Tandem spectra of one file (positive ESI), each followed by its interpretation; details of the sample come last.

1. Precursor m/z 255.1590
57.0704 10 C4H9+ (C10H14O4 lost)
95.0857 5 C7H11+ (C7H12O4 lost)
109.1013 18 C8H13+ (C6H10O4 lost)
125.0963 5 C8H13O+ (C6H10O3 lost)
135.0806 4
137.0963 8 C9H13O+ (C5H10O3 lost)
139.0755 12 C8H11O2+ (C6H12O2 lost)
149.1326 13 C11H17+ (C3H6O4 lost)
151.1483 13 C11H19+ (C3H4O4 lost)
167.1432 9 C11H19O+ (C3H4O3 lost)
191.1430 5 C13H19O+ (CH2O2 + H2O lost)
195.1382 100 C12H19O2+ (C2H4O2 lost)
196.1415 5
255.1593 8 C14H23O4+ precursor
Composition C14H23O4+; not identified further. Confidence 0.99. tR 106 s.

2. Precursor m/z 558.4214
59.0496 100 C3H7O+
72.9440 3
117.0911 28 C6H13O2+
173.0238 3
175.1331 20 C9H19O3+
203.0734 3
521.0379 4
545.7853 4
[M+NH4]+ of C27H56O10: PPG (9), CC(O)COC(C)COC(C)COC(C)COC(C)COC(C)COC(C)COC(C)COC(C)CO. Class: Organooxygen compounds. Confidence 0.96. tR 109 s.
Chance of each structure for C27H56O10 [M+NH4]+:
- PPG (9), CC(O)COC(C)COC(C)COC(C)COC(C)COC(C)COC(C)COC(C)COC(C)CO, p=96%
- not listed, p=4%

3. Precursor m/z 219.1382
57.0704 4 C4H9+ (C10H10O2 lost)
82.9451 6
87.0443 7 C4H7O2+ (C10H12 lost)
95.0864 2 C7H11+ (C7H8O2 lost)
131.0858 3 C10H11+ (C4H8O2 lost)
135.0804 2 C9H11O+ (C5H8O lost)
163.0751 14 C10H11O2+ (C4H8 lost)
172.9526 2
173.1327 4 C13H17+ (CH2O2 lost)
177.0912 2 C11H13O2+ (C3H6 lost)
177.1283 2 C12H17O+ (C2H2O lost)
191.1432 12 C13H19O+ (CO lost)
203.1438 2
219.1385 100 C14H19O2+ precursor
Best ion formula, uncertain: C14H19O2+. Confidence 0.86. tR 112 s.

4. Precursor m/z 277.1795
57.0704 61 C4H9+
119.0492 1
147.0442 84 C9H7O2+ (C8H18O lost)
148.0473 2
165.0549 100 C9H9O3+ (C8H16 lost)
166.0586 5
203.1067 22 C13H15O2+ (C4H10O lost)
221.1176 47 C13H17O3+ (C4H8 lost)
222.1208 3
259.1696 6 C17H23O2+ (H2O lost)
277.1799 5 C17H25O3+ precursor
Composition C17H25O3+; not identified further. Class: Cinnamic acids and derivatives. Confidence 1.00. tR 125 s.

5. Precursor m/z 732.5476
57.0339 3
59.0496 100 C3H7O+
60.0530 2
99.0804 2
115.0756 4
117.0910 35 C6H13O2+
175.1334 10 C9H19O3+
233.1756 3
365.1191 2
399.1938 2
447.3466 2
492.7395 2
607.1580 2
640.0059 2
[M+NH4]+ of C36H74O13: PPG (12), CC(O)COC(C)COC(C)COC(C)COC(C)COC(C)COC(C)COC(C)COC(C)COC(C)COC(C)COC(C)CO. Class: Organooxygen compounds. Confidence 0.95. tR 125 s.
Chance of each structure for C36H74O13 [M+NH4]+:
- PPG (12), CC(O)COC(C)COC(C)COC(C)COC(C)COC(C)COC(C)COC(C)COC(C)COC(C)COC(C)COC(C)CO, p=95%
- not listed, p=5%

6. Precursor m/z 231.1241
58.0167 4
107.0604 7 C6H7N2+ (C6H8N2O lost)
109.0164 4
148.0874 9 C8H10N3+ (C4H5NO lost)
149.0713 27 C8H9N2O+ (C4H6N2 lost)
189.1137 23 C10H13N4+ (C2H2O lost)
190.0975 5 C10H12N3O+ (C2H3N lost)
194.0199 4
231.1235 100 C12H15N4O+ precursor
Likely formula C12H14N4O ([M+H]+, ion C12H15N4O+). Confidence 0.89. tR 126 s.

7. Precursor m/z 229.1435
57.0704 25 C4H9+ (C8H12O4 lost)
99.0077 100 C4H3O3+ (C8H18O lost)
117.0182 26 C4H5O4+ (C8H16 lost)
148.0872 1
189.1129 2
229.1431 3 C12H21O4+ precursor
Likely formula C12H20O4 ([M+H]+, ion C12H21O4+). Class: Fatty Acyls. Confidence 0.99. tR 128 s.
Chance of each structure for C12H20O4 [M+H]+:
- bis(2-methylpropyl) (E)-but-2-enedioate, CC(C)COC(=O)C=CC(=O)OCC(C)C, p=30%
- Dibutyl maleate, CCCCOC(=O)C=CC(=O)OCCCC, p=29%
- bis(2-methylpropyl) 2-methylidenepropanedioate, C=C(C(=O)OCC(C)C)C(=O)OCC(C)C, p=5%
- not listed, p=36%

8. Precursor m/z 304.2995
58.0656 19 C3H8N+
59.0608 1
85.0650 1
90.9767 6
91.0543 53 C7H7+
92.0574 2
101.0710 2
113.0594 1
212.2375 24 C14H30N+ (C7H8 lost)
213.2407 1
304.2995 100 C21H38N+ precursor
[M]+ of C21H38N: Benzododecinium, CCCCCCCCCCCC[N+](C)(C)Cc1ccccc1, or an isomer much like it. Class: Benzene and substituted derivatives. Confidence 0.95. tR 130 s.
Chance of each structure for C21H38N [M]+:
- Benzododecinium, CCCCCCCCCCCC[N+](C)(C)Cc1ccccc1, p=48%
- not listed, p=52%

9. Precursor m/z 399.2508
55.0547 29 C4H7+
57.0704 76 C4H9+
59.0497 7 C3H7O+
83.0857 32 C6H11+
89.0597 3
98.9843 16 H4O4P+
101.0962 44 C6H13O+
124.9998 7 C2H6O4P+
143.0106 17 C2H8O5P+
199.0731 100 C6H16O5P+
243.0991 2
299.1613 32 C12H28O6P+ (C6H12O lost)
300.1653 3
399.2521 4 C18H40O7P+ precursor
[M+H]+ of C18H39O7P: Tri(butoxyethyl)phosphate, CCCCOCCOP(=O)(OCCOCCCC)OCCOCCCC, or an isomer much like it. Class: Organic phosphoric acids and derivatives. Confidence 0.96. tR 136 s.
Chance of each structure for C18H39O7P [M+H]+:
- Tri(butoxyethyl)phosphate, CCCCOCCOP(=O)(OCCOCCCC)OCCOCCCC, p=48%
- not listed, p=52%

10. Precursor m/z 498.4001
57.0706 13 C4H9+
71.0861 9 C5H11+
85.1016 10 C6H13+
87.0447 6 C4H7O2+
89.0597 100 C4H9O2+
90.9765 8
122.1206 6
133.0865 39 C6H13O3+
177.1135 9
234.2137 8
251.2644 7
327.2032 8
420.3667 6
481.3831 7
Likely formula C25H52O8 ([M+NH4]+, ion C25H56NO8+). Class: Organooxygen compounds. Confidence 0.97. tR 141 s.
Chance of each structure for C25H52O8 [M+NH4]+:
- CCCCCCCCCCCOCCOCCOCCOCCOCCOCCOCCO, p=30%
- not listed, p=70%

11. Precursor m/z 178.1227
58.0656 26 C3H8N+ (C8H8O lost)
73.0288 13
88.0215 21
91.0544 18 C7H7+ (C4H9NO lost)
95.0602 4
105.0700 3 C8H9+ (C3H7NO lost)
119.0492 54 C8H7O+ (C3H9N lost)
136.0874 4
137.0714 5
137.1079 3
138.0911 5 C8H12NO+ (C3H4 lost)
155.9755 4
161.1075 5
178.1215 100 C11H16NO+ precursor
Composition C11H16NO+; not identified further. Confidence 1.00. tR 145 s.
Chance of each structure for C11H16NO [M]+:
- trimethyl(phenacyl)azanium, C[N+](C)(C)CC(=O)c1ccccc1, p=23%
- (2-formylphenyl)methyl-trimethylazanium, C[N+](C)(C)Cc1ccccc1C=O, p=14%
- (3-formylphenyl)methyl-trimethylazanium, C[N+](C)(C)Cc1cccc(C=O)c1, p=10%
- (4-formylphenyl)methyl-trimethylazanium, C[N+](C)(C)Cc1ccc(C=O)cc1, p=3%
- not listed, p=50%

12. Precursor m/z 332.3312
58.0655 16 C3H8N+
69.0819 1
80.9480 5
91.0543 52 C7H7+
92.0577 1
97.1008 1
138.0199 1
145.0509 1
149.0594 1
228.1505 1
240.2690 27 C16H34N+ (C7H8 lost)
332.3310 100 C23H42N+ precursor
[M]+ of C23H42N: Benzyl-dimethyl-tetradecylammonium, CCCCCCCCCCCCCC[N+](C)(C)Cc1ccccc1, or an isomer much like it. Class: Benzene and substituted derivatives. Confidence 0.95. tR 146 s.
Chance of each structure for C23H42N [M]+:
- Benzyl-dimethyl-tetradecylammonium, CCCCCCCCCCCCCC[N+](C)(C)Cc1ccccc1, p=48%
- not listed, p=52%

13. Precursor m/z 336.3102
56.9939 3
57.0704 23 C4H9+
71.0858 16 C5H11+
80.9481 7
85.1013 20 C6H13+
89.0598 100
90.9766 5
107.0703 4
109.1015 4 C8H13+
133.0858 16
146.1886 5
151.0969 71 C6H15O4+ (C12H27N lost)
[M+NH4]+ of C18H38O4: Triethylene Glycol Monododecyl Ether, CCCCCCCCCCCCOCCOCCOCCO, or an isomer much like it. Class: Organooxygen compounds. Confidence 0.96. tR 147 s.
Chance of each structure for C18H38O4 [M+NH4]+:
- Triethylene Glycol Monododecyl Ether, CCCCCCCCCCCCOCCOCCOCCO, p=39%
- 2-[2-[2-(10-methylundecoxy)ethoxy]ethoxy]ethanol, CC(C)CCCCCCCCCOCCOCCOCCO, p=3%
- not listed, p=58%

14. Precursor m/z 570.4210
57.0704 30 C4H9+
71.0858 33 C5H11+
73.0287 79 C3H5O2+
73.0650 3
85.1012 20 C6H13+
89.0598 100 C4H9O2+
99.1170 3
117.0911 4
133.0859 50 C6H13O3+
177.1122 19 C8H17O4+
205.1071 7 C9H17O5+
371.2281 8 C16H35O9+ (C12H25NO lost)
447.3485 3
570.4233 3 C28H60NO10+ precursor
Likely formula C28H56O10 ([M+NH4]+, ion C28H60NO10+). Confidence 0.90. tR 148 s.
Chance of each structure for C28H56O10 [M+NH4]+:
- CCCCCCCCCCCC(=O)OCCOCCOCCOCCOCCOCCOCCOCCO, p=25%
- not listed, p=75%

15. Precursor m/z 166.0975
59.0609 3
69.0338 6 C4H5O+ (C4H7N3 lost)
83.0606 10 C4H7N2+ (C4H5NO lost)
84.0446 7 C4H6NO+ (C4H6N2 lost)
99.0440 2
107.0606 2
120.0809 8
124.0871 100 C6H10N3+ (C2H2O lost)
125.0711 10 C6H9N2O+ (C2H3N lost)
125.0822 6
125.0906 2
148.0868 8 C8H10N3+ (H2O lost)
149.0712 6 C8H9N2O+ (NH3 lost)
166.0976 47 C8H12N3O+ precursor
Likely formula C8H11N3O ([M+H]+, ion C8H12N3O+). Confidence 0.87. tR 148 s.
Chance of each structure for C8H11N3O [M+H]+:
- N-(2,5-dimethylpyrimidin-4-yl)acetamide, CC(=O)Nc1nc(C)ncc1C (in silico), p=9%
- CC(=O)Nc1cnc(C)nc1C (in silico), p=4%
- CC(=O)Nc1nc(C)cnc1C (in silico), p=4%
- not listed, p=83%

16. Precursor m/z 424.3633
57.0704 29 C4H9+
71.0858 21 C5H11+
73.0652 4
83.0857 2
85.1016 17 C6H13+
89.0598 100
97.1012 2
133.0860 52
151.0970 3
177.1125 11
239.1492 33 C10H23O6+ (C12H27N lost)
266.7109 2
348.6989 2
407.3370 18 C22H47O6+ (NH3 lost)
[M+NH4]+ of C22H46O6: Laureth-5, CCCCCCCCCCCCOCCOCCOCCOCCOCCO, or an isomer much like it. Class: Organooxygen compounds. Confidence 0.94. tR 149 s.
Chance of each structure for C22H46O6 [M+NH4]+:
- Laureth-5, CCCCCCCCCCCCOCCOCCOCCOCCOCCO, p=34%
- CCCCCC(C)CCCCCOCCOCCOCCOCCOCCO, p=7%
- CCCCCCCCC(C)CCOCCOCCOCCOCCOCCO, p=6%
- CCCCCCC(C)CCCCOCCOCCOCCOCCOCCO, p=3%
- not listed, p=50%

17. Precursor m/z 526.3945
57.0704 28 C4H9+
71.0858 25 C5H11+
73.0287 45 C3H5O2+
83.0860 4
85.1013 20 C6H13+
89.0598 100 C4H9O2+
97.1015 3
99.1172 5 C7H15+
117.0913 4
133.0860 65 C6H13O3+
177.1123 17 C8H17O4+
327.2012 19 C14H31O8+ (C12H25NO lost)
447.3505 5
481.3749 4
Likely formula C26H52O9 ([M+NH4]+, ion C26H56NO9+). Class: Carboxylic acids and derivatives. Confidence 0.95. tR 149 s.
Chance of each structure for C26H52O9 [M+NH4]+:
- CCCCCCCCCCCOCCOCCOCCOCCOCCOCCOCCOC=O (in silico), p=9%
- CCCCCCCCCCCC(=O)OCCOCCOCCOCCOCCOCCOCCO, p=6%
- not listed, p=85%

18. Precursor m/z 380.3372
57.0703 22 C4H9+
71.0858 23 C5H11+
73.0651 2
80.9479 3
85.1013 19 C6H13+
89.0598 100
107.0705 8 C4H11O3+
111.1169 2
133.0860 48
151.0964 8 C6H15O4+
177.1120 10
195.1227 57 C8H19O5+ (C12H27N lost)
257.2489 2
363.3107 28 C20H43O5+ (NH3 lost)
[M+NH4]+ of C20H42O5: 3,6,9,12-Tetraoxatetracosan-1-ol, CCCCCCCCCCCCOCCOCCOCCOCCO, or an isomer much like it. Class: Organooxygen compounds. Confidence 0.98. tR 149 s.
Chance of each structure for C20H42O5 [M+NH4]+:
- 3,6,9,12-Tetraoxatetracosan-1-ol, CCCCCCCCCCCCOCCOCCOCCOCCO, p=40%
- 2-[2-[2-[2-(5-methylundecoxy)ethoxy]ethoxy]ethoxy]ethanol, CCCCCCC(C)CCCCOCCOCCOCCOCCO, p=5%
- not listed, p=55%

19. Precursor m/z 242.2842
55.0545 1
57.0704 38 C4H9+ (C12H27N lost)
71.0858 28 C5H11+ (C11H25N lost)
72.0892 1
73.1019 1
85.1013 18 C6H13+ (C10H23N lost)
99.1170 1
107.0849 1
150.8209 1
159.9692 1
160.1120 1
184.8897 1
242.2842 100 C16H36N+ precursor
Composition C16H36N+; not identified further. Class: Organonitrogen compounds. Confidence 1.00. tR 149 s.

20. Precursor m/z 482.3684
57.0704 33 C4H9+
71.0858 26 C5H11+
73.0287 29 C3H5O2+
85.1013 22 C6H13+
89.0598 100 C4H9O2+
99.1172 4
133.0860 60 C6H13O3+
177.1120 17 C8H17O4+
195.1236 5 C8H19O5+
239.1503 3
283.1747 33 C12H27O7+ (C12H25NO lost)
437.3464 6 C23H49O7+ (CH3NO lost)
465.3767 7
482.3712 3 C24H52NO8+ precursor
Likely formula C24H48O8 ([M+NH4]+, ion C24H52NO8+). Class: Carboxylic acids and derivatives. Confidence 0.95. tR 150 s.
Chance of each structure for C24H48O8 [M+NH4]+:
- CCCCCCCCCCCOCCOCCOCCOCCOCCOCCOC=O (in silico), p=6%
- CCCCCCCCCCCC(=O)OCCOCCOCCOCCOCCOCCO, p=4%
- not listed, p=90%

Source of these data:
Instrument: Q Exactive
Method: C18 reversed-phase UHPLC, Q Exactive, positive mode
Run type: blank
Title: EMP 500 Metabolomics
